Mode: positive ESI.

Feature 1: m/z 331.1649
Mz=93.0658, h=3;
Mz=103.0507, h=7;
Mz=120.0786, h=100, annotation=C8H10N+;
Mz=121.0818, h=15;
Mz=131.0482, h=3;
Mz=149.0586, h=3;
Mz=166.0860, h=12, annotation=C9H12NO2+
ID: Ion formula C18H23N2O4+; adduct and structure open. Likely class: Carboxylic acids and derivatives. (p = 0.96). Observed at 32 s.
Ranked candidates for C9H11NO2 [2M+H]+: Phenylalanine, NC(Cc1ccccc1)C(=O)O, p=30%; none of these, p=70%

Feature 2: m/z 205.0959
Mz=89.0366, h=4, annotation=C7H5+;
Mz=91.0525, h=25, annotation=C7H7+;
Mz=103.0516, h=5;
Mz=115.0523, h=69, annotation=C9H7+ loss of C2H6N2O2;
Mz=116.0574, h=10;
Mz=117.0556, h=49, annotation=C8H7N+•;
Mz=118.0635, h=100, annotation=C8H8N+ (piece *c1c[nH]c2ccccc12);
Mz=119.0673, h=10;
Mz=128.0486, h=4, annotation=C9H6N+ loss of C2H7NO2;
Mz=130.0632, h=34, annotation=C9H8N+ indolylmethyl (quinolinium);
Mz=131.0677, h=5;
Mz=132.0797, h=18, annotation=C9H10N+ (piece *Cc1c[nH]c2ccccc12);
Mz=140.0475, h=3, annotation=C10H6N+ loss of CH7NO2;
Mz=141.0542, h=3;
Mz=142.0641, h=30, annotation=C10H8N+ loss of CH5NO2;
Mz=143.0705, h=72, annotation=C10H9N+•;
Mz=144.0776, h=19;
Mz=145.0822, h=3;
Mz=146.0583, h=16, annotation=C9H8NO+ loss of C2H5NO;
Mz=159.0870, h=2;
Mz=170.0579, h=7, annotation=C11H8NO+ loss of H2O + NH3
ID: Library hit: Tryptophan; C11H12N2O2; [M+H]+; NC(Cc1c[nH]c2ccccc12)C(=O)O. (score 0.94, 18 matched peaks). Observed at 37 s.

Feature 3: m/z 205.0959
Mz=89.0438, h=14;
Mz=91.0535, h=22, annotation=C7H7+;
Mz=92.0547, h=7;
Mz=102.9548, h=9;
Mz=105.0528, h=5;
Mz=115.0528, h=100, annotation=C9H7+ loss of C2H6N2O2;
Mz=116.0598, h=22, annotation=C9H8+•;
Mz=117.0554, h=51, annotation=C8H7N+•;
Mz=118.0634, h=92, annotation=C8H8N+ loss of C3H5NO2;
Mz=119.0710, h=11, annotation=C8H9N+•;
Mz=130.0616, h=28;
Mz=132.0780, h=27;
Mz=133.0204, h=9;
Mz=133.0496, h=10;
Mz=133.0816, h=16;
Mz=140.0474, h=8, annotation=C10H6N+ loss of CH7NO2;
Mz=142.0631, h=25, annotation=C10H8N+ loss of CH5NO2;
Mz=143.0712, h=49, annotation=C10H9N+•;
Mz=144.0761, h=12;
Mz=147.0606, h=8;
Mz=159.0915, h=6;
Mz=161.0668, h=6;
Mz=170.0546, h=12;
Mz=196.9670, h=7
ID: C11H12N2O2, [M+H]+: Tryptophan or an isomer (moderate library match). NC(Cc1c[nH]c2ccccc12)C(=O)O. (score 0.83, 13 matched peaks). Observed at 136 s.

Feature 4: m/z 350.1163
Mz=84.0794, h=13, annotation=C5H10N+;
Mz=91.0532, h=5, annotation=C7H7+;
Mz=103.0514, h=4;
Mz=106.0630, h=100, annotation=C7H8N+;
Mz=107.0666, h=6;
Mz=110.0685, h=19;
Mz=113.9993, h=22, annotation=C4H4NOS+;
Mz=114.0357, h=20, annotation=C5H8NS+;
Mz=118.0642, h=25, annotation=C8H8N+;
Mz=119.0477, h=6, annotation=C8H7O+;
Mz=120.0796, h=17, annotation=C8H10N+;
Mz=121.0095, h=6, annotation=C7H5S+;
Mz=129.1017, h=14, annotation=C6H13N2O+;
Mz=130.0649, h=7, annotation=C9H8N+;
Mz=136.0739, h=5, annotation=C8H10NO+;
Mz=137.0730, h=6, annotation=C4H13N2OS+;
Mz=146.0587, h=13, annotation=C9H8NO+;
Mz=147.0245, h=8, annotation=C9H7S+;
Mz=160.0428, h=31;
Mz=161.0453, h=4;
Mz=162.0369, h=7, annotation=C9H8NS+;
Mz=164.0509, h=18, annotation=C9H10NS+;
Mz=165.0647, h=10, annotation=C8H9N2O2+;
Mz=174.0533, h=25, annotation=C10H8NO2+;
Mz=192.0467, h=28, annotation=C10H10NOS+;
Mz=193.0554, h=4;
Mz=211.0695, h=6, annotation=C9H11N2O4+;
Mz=218.0273, h=4
ID: Ampicillin, CC1(C)SC2C(NC(=O)C(N)c3ccccc3)C(=O)N2C1C(=O)O or a close isomer (C16H19N3O4S, [M+H]+). (p = 0.92). Observed at 185 s.
Ranked candidates for C16H19N3O4S [M+H]+: Ampicillin, CC1(C)SC2C(NC(=O)C(N)c3ccccc3)C(=O)N2C1C(=O)O, p=92%; none of these, p=8%

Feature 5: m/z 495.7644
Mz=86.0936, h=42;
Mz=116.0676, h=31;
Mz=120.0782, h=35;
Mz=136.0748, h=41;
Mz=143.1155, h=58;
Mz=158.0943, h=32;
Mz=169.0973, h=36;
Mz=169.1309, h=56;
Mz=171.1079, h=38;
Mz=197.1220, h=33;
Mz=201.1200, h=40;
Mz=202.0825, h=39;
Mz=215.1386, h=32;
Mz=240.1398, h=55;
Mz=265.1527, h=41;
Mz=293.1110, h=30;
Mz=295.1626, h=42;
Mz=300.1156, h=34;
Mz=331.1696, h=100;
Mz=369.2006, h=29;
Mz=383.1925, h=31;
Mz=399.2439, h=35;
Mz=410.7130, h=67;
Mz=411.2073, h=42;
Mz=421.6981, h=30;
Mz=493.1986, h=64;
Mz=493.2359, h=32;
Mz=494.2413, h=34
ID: Unknown. Observed at 191 s.

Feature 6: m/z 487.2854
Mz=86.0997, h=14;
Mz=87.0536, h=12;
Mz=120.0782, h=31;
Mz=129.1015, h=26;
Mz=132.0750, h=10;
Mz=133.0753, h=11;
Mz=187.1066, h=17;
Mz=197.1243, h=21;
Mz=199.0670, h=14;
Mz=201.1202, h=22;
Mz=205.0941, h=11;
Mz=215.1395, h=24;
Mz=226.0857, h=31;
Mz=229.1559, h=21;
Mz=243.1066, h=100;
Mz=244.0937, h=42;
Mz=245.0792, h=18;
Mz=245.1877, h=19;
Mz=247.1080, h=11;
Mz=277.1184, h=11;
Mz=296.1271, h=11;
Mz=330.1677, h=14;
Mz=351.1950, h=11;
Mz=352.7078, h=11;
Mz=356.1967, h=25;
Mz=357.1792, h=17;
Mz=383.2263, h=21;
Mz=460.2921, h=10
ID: Unknown. Observed at 202 s.

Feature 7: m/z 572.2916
Mz=86.0971, h=4;
Mz=102.0516, h=4;
Mz=113.0675, h=4;
Mz=120.0775, h=5;
Mz=129.1015, h=6, annotation=C6H13N2O+;
Mz=136.0763, h=5;
Mz=155.0778, h=4;
Mz=173.1285, h=5;
Mz=177.1016, h=4, annotation=C10H13N2O+;
Mz=181.0569, h=10;
Mz=183.1113, h=4;
Mz=183.1482, h=4;
Mz=197.1263, h=4, annotation=C10H17N2O2+;
Mz=199.0715, h=9;
Mz=199.1027, h=5, annotation=C4H15N4O5+;
Mz=201.1182, h=5;
Mz=217.0786, h=18;
Mz=223.1120, h=4;
Mz=227.0626, h=4;
Mz=229.1530, h=100, annotation=C11H21N2O3+;
Mz=230.1586, h=13;
Mz=244.1259, h=3;
Mz=245.0745, h=38, annotation=C9H13N2O6+;
Mz=298.1322, h=5;
Mz=327.1710, h=3;
Mz=387.1751, h=3;
Mz=438.2535, h=3;
Mz=441.1947, h=4
ID: Likely formula C25H41N5O10 ([M+H]+, ion C25H42N5O10+). (p = 0.94). Observed at 202 s.

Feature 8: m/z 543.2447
Mz=102.0533, h=7, annotation=C4H8NO2+;
Mz=110.0698, h=19, annotation=C5H8N3+;
Mz=120.0798, h=82, annotation=C8H10N+;
Mz=129.0980, h=12;
Mz=166.0850, h=44, annotation=C9H12NO2+;
Mz=172.1084, h=6;
Mz=173.1265, h=7, annotation=C8H17N2O2+;
Mz=185.0958, h=10, annotation=C13H13O+;
Mz=186.0926, h=10;
Mz=199.1037, h=7;
Mz=203.1062, h=9, annotation=C13H15O2+;
Mz=204.1049, h=7;
Mz=213.0832, h=10;
Mz=214.1181, h=7;
Mz=215.1423, h=7, annotation=C15H19O+;
Mz=221.1286, h=7;
Mz=227.1022, h=12, annotation=C10H15N2O4+;
Mz=229.1535, h=7, annotation=C11H21N2O3+;
Mz=231.1092, h=16, annotation=C13H15N2O2+;
Mz=249.1235, h=100;
Mz=250.1249, h=17;
Mz=267.1336, h=60;
Mz=268.1419, h=8, annotation=C16H18N3O+;
Mz=277.1185, h=52;
Mz=300.1582, h=9, annotation=C18H22NO3+;
Mz=360.1552, h=22, annotation=C23H22NO3+;
Mz=378.1616, h=27, annotation=C18H24N3O6+;
Mz=525.2339, h=10
ID: Likely formula C27H34N4O8 ([M+H]+, ion C27H35N4O8+). (p = 0.92). Observed at 216 s.
Ranked candidates for C27H34N4O8 [M+H]+: CC(O)C(NC(=O)C(CCC(=O)O)NC(=O)C(N)Cc1ccccc1)C(=O)NC(Cc1ccccc1)C(=O)O (in silico), p=16%; none of these, p=84%

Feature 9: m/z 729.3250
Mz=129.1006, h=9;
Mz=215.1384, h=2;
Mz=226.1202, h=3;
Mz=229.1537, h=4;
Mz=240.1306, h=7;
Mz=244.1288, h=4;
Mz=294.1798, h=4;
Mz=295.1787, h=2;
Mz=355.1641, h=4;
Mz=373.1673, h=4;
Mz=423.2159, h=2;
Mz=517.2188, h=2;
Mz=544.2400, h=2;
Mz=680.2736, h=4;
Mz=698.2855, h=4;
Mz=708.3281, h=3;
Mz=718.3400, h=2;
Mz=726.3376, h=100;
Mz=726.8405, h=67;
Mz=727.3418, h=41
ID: Unassigned. Observed at 226 s.

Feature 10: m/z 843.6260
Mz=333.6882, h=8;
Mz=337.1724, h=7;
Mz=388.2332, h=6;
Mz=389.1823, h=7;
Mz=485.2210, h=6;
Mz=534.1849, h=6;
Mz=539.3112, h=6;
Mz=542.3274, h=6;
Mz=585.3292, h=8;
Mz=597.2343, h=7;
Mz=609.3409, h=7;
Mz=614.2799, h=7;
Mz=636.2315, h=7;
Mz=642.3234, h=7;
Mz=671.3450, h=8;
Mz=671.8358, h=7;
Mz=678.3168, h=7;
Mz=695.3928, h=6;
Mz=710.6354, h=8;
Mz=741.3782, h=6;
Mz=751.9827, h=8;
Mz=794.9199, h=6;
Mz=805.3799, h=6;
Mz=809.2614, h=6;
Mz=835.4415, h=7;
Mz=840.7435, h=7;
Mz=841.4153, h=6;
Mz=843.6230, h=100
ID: Unknown. Observed at 229 s.

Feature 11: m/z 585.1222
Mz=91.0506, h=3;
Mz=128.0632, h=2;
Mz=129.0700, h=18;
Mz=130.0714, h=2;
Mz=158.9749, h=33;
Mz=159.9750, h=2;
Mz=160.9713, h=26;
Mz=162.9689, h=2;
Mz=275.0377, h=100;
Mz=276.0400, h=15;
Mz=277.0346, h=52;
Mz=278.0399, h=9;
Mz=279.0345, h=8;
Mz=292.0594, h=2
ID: Not annotated. Observed at 305 s.

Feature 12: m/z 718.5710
Mz=184.0728, h=100;
Mz=215.1330, h=6;
Mz=227.0938, h=8;
Mz=256.1227, h=4;
Mz=263.2389, h=7;
Mz=266.1355, h=7, annotation=C14H20NO4+;
Mz=277.0392, h=4;
Mz=282.1400, h=5;
Mz=328.8756, h=6;
Mz=338.1219, h=4;
Mz=339.2941, h=6;
Mz=379.6989, h=5;
Mz=417.2203, h=5;
Mz=431.1518, h=4;
Mz=437.1948, h=11;
Mz=439.1392, h=5;
Mz=444.2666, h=4;
Mz=450.3326, h=5, annotation=C23H49NO5P+;
Mz=457.5258, h=5;
Mz=514.9263, h=5;
Mz=547.0465, h=5;
Mz=550.2654, h=6;
Mz=577.5187, h=23;
Mz=655.3778, h=4;
Mz=701.3621, h=4;
Mz=715.4459, h=5;
Mz=717.0391, h=6;
Mz=718.5680, h=10, annotation=precursor
ID: ether phosphatidylcholine; PC O-32:1; C40H80NO7P; [M+H]+. Observed at 355 s.

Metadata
Organism or sample type: Homo sapiens
Acquired on: maXis
Study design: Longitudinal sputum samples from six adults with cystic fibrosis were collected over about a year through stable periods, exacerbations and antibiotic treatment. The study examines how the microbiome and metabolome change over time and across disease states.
Sample: material: sputum; extract: ethyl acetate and methanol; clinical group: cystic fibrosis; method: Bruker maXis Impact II, C18 reversed-phase LC-MS/MS
Study: Longitudinal CF Sputum Samples
MassIVE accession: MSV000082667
